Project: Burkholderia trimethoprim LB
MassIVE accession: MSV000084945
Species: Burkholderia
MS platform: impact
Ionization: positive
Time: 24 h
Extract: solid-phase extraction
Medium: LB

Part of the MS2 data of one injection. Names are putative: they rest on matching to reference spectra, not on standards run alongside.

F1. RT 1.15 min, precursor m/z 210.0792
210.0795=100 "precursor",154.0727=3,
123.0109=8 "C3H7O3S+",100.0752=7 "C5H10NO+",
98.0602=3 "C5H8NO+",88.0758=4 "C4H10NO+",
86.0963=4 "C5H12N+",70.0647=8 "C4H8N+"
ID: The ion is C7H16NO4S+. Confidence 0.99.

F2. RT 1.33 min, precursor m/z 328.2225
229.1550=4 "C11H21N2O3+",214.1625=5,
213.1598=52 "C11H21N2O2+",186.1681=6,
185.1648=58 "C10H21N2O+",117.0736=5,
116.0705=100 "C5H10NO2+",86.0962=68 "C5H12N+",
72.0805=28 "C4H10N+",70.0647=15 "C4H8N+"
ID: The ion is C16H30N3O4+. Possibly formed in the source. Confidence 1.00.

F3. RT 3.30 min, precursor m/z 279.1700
279.1709=12 "precursor",132.1024=3,
121.0835=8,120.0806=100,
103.0541=6 "C8H7+",86.0962=13 "C5H12N+"
ID: The ion is C15H23N2O3+. Confidence 1.00.

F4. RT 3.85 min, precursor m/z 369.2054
369.2066=100 "precursor",306.1536=27,
131.0814=55 "C5H11N2O2+",127.1120=36 "C8H15O+",
116.0708=26 "C5H10NO2+",114.0550=29 "C5H8NO2+",
113.0712=24 "C5H9N2O+",110.0713=22,
86.0599=58 "C4H8NO+",70.0650=50 "C4H8N+"
ID: The ion is C15H33N2O6S+. Possibly formed in the source. Confidence 0.93.

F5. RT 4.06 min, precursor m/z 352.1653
352.1649=29 "precursor",335.1401=18,
205.0975=36 "C11H13N2O2+",188.0710=40 "C11H10NO2+",
159.0918=41 "C10H11N2+",146.0605=19 "C9H8NO+",
144.0809=15 "C10H10N+",132.0807=19 "C9H10N+",
120.0808=100,116.0705=22 "C5H10NO2+"
ID: Level 3: C20H21N3O3 | [M+H]+ | H-phe-trp-oh or isomer | NC(Cc1ccccc1)C(=O)NC(Cc1c[nH]c2ccccc12)C(=O)O

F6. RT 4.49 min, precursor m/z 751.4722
751.4694=49 "precursor",440.2498=10 "C20H34N5O6+",
245.1323=10,244.1295=100,
199.1445=24 "C10H19N2O2+",197.1291=9 "C10H17N2O2+",
171.1496=10 "C9H19N2O+",169.1337=15 "C9H17N2O+",
147.0762=13 "C5H11N2O3+",70.0648=10 "C4H8N+"
ID: C36H63N8O9+; most likely C36H62N8O9 as [M+H]+. No structure assigned. Confidence 0.93.
